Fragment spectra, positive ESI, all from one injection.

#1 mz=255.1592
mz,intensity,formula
95.0857,4,C7H11+
109.1012,15,C8H13+
111.0803,2,
123.1168,2,
125.0959,3,
135.0801,3,
137.0963,6,C9H13O+
139.0754,12,C8H11O2+
149.1327,10,C11H17+
151.1482,11,C11H19+
167.1434,8,C11H19O+
173.1007,4,
175.1477,3,
191.1428,4,
193.1586,5,C13H21O+
195.1380,100,C12H19O2+
255.1592,9,precursor
Likely formula C14H22O4 ([M+H]+, ion C14H23O4+). (p = 0.91). Retention 4.2 min.

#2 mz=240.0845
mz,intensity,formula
86.0600,2,
87.0441,70,C4H7O2+
91.0543,23,C7H7+
120.0811,2,
158.0813,32,C7H12NO3+
172.0969,100,C8H14NO3+
181.1012,5,
240.0845,18,precursor
Likely formula C9H15NO5 ([M+Na]+, ion C9H15NNaO5+). Likely class: Carboxylic acids and derivatives. Another ion of the same compound would help confirm this. (p = 0.92). Retention 4.5 min.

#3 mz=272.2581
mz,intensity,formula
84.9599,3,
86.0600,4,C4H8NO+
100.0758,17,C5H10NO+
104.0704,4,
192.9108,3,
254.2478,100,C16H32NO+
272.2579,62,precursor
Likely formula C16H33NO2 ([M+H]+, ion C16H34NO2+). (p = 0.80). Retention 4.5 min.
Possible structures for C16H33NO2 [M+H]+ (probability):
- CCCCCCCCCCCCN1CCOC(O)C1 (in silico) 0.11
- other 0.89

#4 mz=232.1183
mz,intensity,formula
87.0441,100,C4H7O2+
101.0595,5,C5H9O2+
130.0863,2,
158.0812,12,C7H12NO3+
172.0968,53,C8H14NO3+
Likely formula C10H17NO5 ([M+H]+, ion C10H18NO5+). Likely class: Carboxylic acids and derivatives. (p = 0.98). Retention 4.6 min.
Possible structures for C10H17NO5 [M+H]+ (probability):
- 2-[acetyl(2-acetyloxyethyl)amino]ethyl acetate, CC(=O)OCCN(CCOC(C)=O)C(C)=O 0.51
- other 0.49

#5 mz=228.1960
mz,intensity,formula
81.0699,39,C6H9+
83.0857,38,C6H11+
93.0698,9,C7H9+
95.0856,100,C7H11+
97.1011,20,C7H13+
105.0696,8,C8H9+
109.1013,70,C8H13+
119.0857,10,C9H11+
133.1010,34,C10H13+
147.1169,12,C11H15+
163.9403,11,
175.1480,75,C13H19+
193.1586,25,C13H21O+
211.1700,7,C13H23O2+
228.1965,9,precursor
Ion formula C13H26NO2+; adduct and structure open. Likely class: Fatty Acyls. (p = 1.00). Retention 4.7 min.

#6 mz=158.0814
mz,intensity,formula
86.0601,29,C4H8NO+
87.0441,85,C4H7O2+
98.0965,2,
102.0914,15,C5H12NO+
106.9920,2,
112.0756,6,C6H10NO+
125.0024,7,
158.0814,100,precursor
Ion formula probably C7H12NO3+. (p = 0.76). Retention 4.7 min.

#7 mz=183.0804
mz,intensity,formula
95.0491,4,
105.0335,100,C7H5O+ benzoyl
113.9637,21,
131.9743,9,
141.9587,4,
159.9692,4,
183.0805,24,precursor
[M+H]+ of C13H10O: Benzophenone, O=C(c1ccccc1)c1ccccc1. Likely class: Benzene and substituted derivatives. (p = 0.94). Retention 4.7 min.
Possible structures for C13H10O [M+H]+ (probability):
- Benzophenone, O=C(c1ccccc1)c1ccccc1 0.94
- other 0.06

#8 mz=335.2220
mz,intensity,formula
81.0702,4,
89.0597,31,
93.0700,4,
95.0995,3,
105.0701,4,C8H9+
109.1009,11,C8H13+
119.0853,6,C9H11+
145.1010,5,C11H13+
182.0674,3,
199.1470,5,
201.1637,100,C15H21+
247.1690,4,
271.2058,18,C19H27O+
335.2195,7,precursor
Likely formula C20H30O4 ([M+H]+, ion C20H31O4+). (p = 0.93). Retention 4.8 min.
Possible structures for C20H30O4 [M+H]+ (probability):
- CC(C)C1(O)C=C2C(=O)CC3C(C)(C(=O)O)CCCC3(C)C2CC1 0.08
- CC1(C(=O)O)CCCC2(C)C3CC4OC(C)(C)C4(O)C=C3CCC12 0.04
- other 0.88

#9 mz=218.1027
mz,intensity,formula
86.0601,16,C4H8NO+
87.0441,76,C4H7O2+
101.0597,2,
116.0705,2,
158.0813,100,C7H12NO3+
172.0973,13,C8H14NO3+
Likely formula C9H15NO5 ([M+H]+, ion C9H16NO5+). Likely class: Carboxylic acids and derivatives. (p = 0.96). Retention 4.8 min.

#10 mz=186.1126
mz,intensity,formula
84.9597,14,
87.0442,28,C4H7O2+
101.0598,100,C5H9O2+
109.9393,4,
124.0868,3,
126.0545,4,
135.0075,4,
140.1041,3,
143.9983,3,
163.0025,4,
186.1128,31,precursor
Ion formula C9H16NO3+; adduct and structure open. (p = 0.99). Retention 4.8 min.

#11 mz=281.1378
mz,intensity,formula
81.0338,4,C5H5O+
83.0493,11,C5H7O+
85.0285,10,C4H5O2+
87.0442,3,
91.0390,7,C3H7O3+
91.0542,2,
99.0442,3,
107.0856,56,C8H11+
111.0441,8,C6H7O2+
119.0858,9,C9H11+
129.0546,9,C6H9O3+
135.0805,100,C9H11O+
147.0654,8,C6H11O4+
Ion formula C15H21O5+; adduct and structure open. (p = 0.99). Retention 4.8 min.
Possible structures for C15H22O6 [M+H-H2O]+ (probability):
- Cc1ccc(C2OC(CO)C(O)C(C(O)CO)O2)cc1C 0.09
- Cc1ccc(C2OCC(O)C(C(O)C(O)CO)O2)c(C)c1 0.05
- other 0.86

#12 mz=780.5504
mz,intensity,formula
79.9668,2,
81.0701,5,C6H9+
83.0852,2,
86.0966,41,C5H12N+
95.0854,10,C7H11+
109.1014,5,C8H13+
123.1164,3,
146.9818,100,C2H5NaO4P+
173.9272,3,
184.0731,5,
321.3616,3,
575.5015,16,
597.4857,61,
688.3895,3,
721.4772,34,C39H71NaO8P+
780.5543,26,precursor
Likely formula C42H80NO8P ([M+Na]+, ion C42H80NNaO8P+). Likely class: Glycerophospholipids. (p = 0.99). Retention 4.9 min.

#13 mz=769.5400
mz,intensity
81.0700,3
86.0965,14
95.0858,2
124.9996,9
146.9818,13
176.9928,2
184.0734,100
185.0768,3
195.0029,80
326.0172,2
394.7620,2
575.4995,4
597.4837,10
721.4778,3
No annotation. Retention 5.2 min.

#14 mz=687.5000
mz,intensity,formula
79.0541,3,
81.0700,30,C6H9+
83.0855,6,C6H11+
85.1014,3,
93.0700,4,
95.0855,25,C7H11+
97.1011,5,C7H13+
107.0855,3,
109.1012,12,C8H13+
113.0000,3,
121.1012,4,C9H13+
123.1168,6,C9H15+
135.1178,3,
137.1318,4,C10H17+
152.9109,3,
153.0916,3,
157.9452,3,
168.2171,3,
169.0262,5,C4H10O5P+
221.2269,3,
263.2373,3,
313.2735,5,C19H37O3+
386.3286,3,
575.5037,100,C37H67O4+
Likely formula C38H71O8P ([M+H]+, ion C38H72O8P+). (p = 0.99). Retention 5.2 min.
Possible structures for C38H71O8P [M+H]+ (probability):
- CCCCCC=CCC=CCCCCCCCC(=O)OC(COC(=O)CCCCCCCCCCCCCCC)COP(=O)(O)OC 0.30
- CCCCCC=CCC=CCCCCCCCC(=O)OCC(COP(=O)(O)OC)OC(=O)CCCCCCCCCCCCCCC (in silico) 0.05
- other 0.65

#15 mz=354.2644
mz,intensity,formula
87.0439,8,C4H7O2+
109.1015,6,C8H13+
109.1397,6,
136.1123,11,C9H14N+
137.0960,8,C9H13O+
165.0911,8,C10H13O2+
182.1174,84,C10H16NO2+
183.1020,13,C10H15O3+
200.1278,100,C10H18NO3+
224.1279,43,C12H18NO3+
230.1391,8,C11H20NO4+
231.1417,8,
242.1388,32,C12H20NO4+
294.2443,9,
294.2797,6,
312.2536,75,C18H34NO3+
354.2640,38,precursor
Ion formula C20H36NO4+; adduct and structure open. (p = 1.00). Retention 5.2 min.

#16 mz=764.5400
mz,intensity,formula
81.0701,17,C6H9+
83.0855,6,C6H11+
85.1011,4,C6H13+
93.0696,4,
95.0855,18,C7H11+
97.1012,2,
107.0855,2,
109.1012,9,C8H13+
121.1011,2,
123.1165,4,
575.5035,100,C37H67O4+
phosphatidylglycerol (or its isomer BMP); PG 34:2; C40H75O10P; [M+NH4]+. Sum composition; the individual chains are not resolved. Retention 5.3 min.

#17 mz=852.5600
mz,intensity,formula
81.0701,17,C6H9+
83.0855,2,
85.1014,3,
86.0967,9,
95.0854,19,C7H11+
107.0853,2,
109.1017,9,C8H13+
121.1009,2,
146.9817,2,
184.0731,22,C5H15NO4P+
237.1954,2,
263.2364,3,
348.2657,2,
443.0481,2,
516.9589,2,
575.5038,100,C37H67O4+
669.4627,4,
Ion formula C43H83NO13P+; adduct and structure open. Likely class: Glycerophospholipids. (p = 0.99). Retention 5.3 min.

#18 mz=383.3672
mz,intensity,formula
81.0700,25,C6H9+
83.0858,13,C6H11+
85.1013,7,C6H13+
93.0701,10,C7H9+
95.0855,34,C7H11+
97.1013,12,C7H13+
105.0699,11,C8H9+
107.0855,14,C8H11+
109.1012,29,C8H13+
119.0857,11,C9H11+
121.1012,13,C9H13+
123.1168,13,C9H15+
133.1013,11,C10H13+
135.1169,35,C10H15+
147.1169,55,C11H15+
149.1327,20,C11H17+
161.1326,42,C12H17+
163.1482,8,C12H19+
175.1483,24,C13H19+
189.1640,12,C14H21+
203.1792,10,C15H23+
215.1796,11,C16H23+
217.1949,7,C16H25+
229.1951,7,C17H25+
243.2100,10,C18H27+
257.2271,8,C19H29+
273.2577,7,C20H33+
383.3675,100,precursor
Ion formula C28H47+; adduct and structure open. Likely class: Steroids and steroid derivatives. (p = 1.00). Retention 5.3 min.
Possible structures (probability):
- Campesterol, CC(C)C(C)CCC(C)C1CCC2C3CC=C4CC(O)CCC4(C)C3CCC12C as [M+H-H2O]+ 0.26
- 6alpha-hydroxycampestanol, CC(C)C(C)CCC(C)C1CCC2C3CC(O)C4CC(O)CCC4(C)C3CCC12C as [M+H-2H2O]+ 0.04
- other 0.70

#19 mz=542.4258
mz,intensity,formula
85.1012,17,C6H13+
87.0439,3,
88.9860,2,
89.0597,100,C4H9O2+
99.1171,3,
117.0916,3,
133.0860,68,C6H13O3+
156.0266,2,
177.1123,23,C8H17O4+
243.2299,4,
287.2578,5,C17H35O3+
344.7193,2,
354.9009,3,
371.2271,10,C16H35O9+
451.4652,2,
456.8551,3,
482.8860,3,
525.3941,6,
Likely formula C27H56O9 ([M+NH4]+, ion C27H60NO9+). Likely class: Organooxygen compounds. (p = 0.96). Retention 5.3 min.
Possible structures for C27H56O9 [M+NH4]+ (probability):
- CCCCCCCCCCCOCCOCCOCCOCCOCCOCCOCCOCCO 0.18
- CCCCCCCCCC(C)OCCOCCOCCOCCOCCOCCOCCOCCO (in silico) 0.10
- CCCCCCCCC(CC)OCCOCCOCCOCCOCCOCCOCCOCCO (in silico) 0.04
- other 0.68

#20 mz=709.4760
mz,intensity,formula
81.0701,16,C6H9+
95.0855,15,C7H11+
109.1014,13,C8H13+
134.9818,91,CH5NaO4P+
184.0748,4,
411.1895,4,
427.4589,4,
439.2038,6,
496.2673,19,
552.3293,14,
575.5042,17,C37H67O4+
597.4852,100,
608.3910,8,
664.4545,14,
677.3510,4,
709.4794,39,precursor
Likely formula C38H71O8P ([M+Na]+, ion C38H71NaO8P+). (p = 0.95). Retention 5.3 min.
Possible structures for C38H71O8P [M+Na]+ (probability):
- CCCCCC=CCC=CCCCCCCCC(=O)OC(COC(=O)CCCCCCCCCCCCCCC)COP(=O)(O)OC 0.30
- CCCCCC=CCC=CCCCCCCCC(=O)OCC(COP(=O)(O)OC)OC(=O)CCCCCCCCCCCCCCC (in silico) 0.05
- CCCCCCC=CCC=CCCCCCCCC(=O)OC(COC(=O)CCCCCCCCCCCCCC)COP(=O)(O)OC 0.04
- CCCCCC=CCC=CCCCCCCCCCC(=O)OC(COC(=O)CCCCCCCCCCCCC)COP(=O)(O)OC 0.03
- other 0.58

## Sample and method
Acquired on: Q-Exactive
Run type: blank
Title: Corn Time Laps II
MassIVE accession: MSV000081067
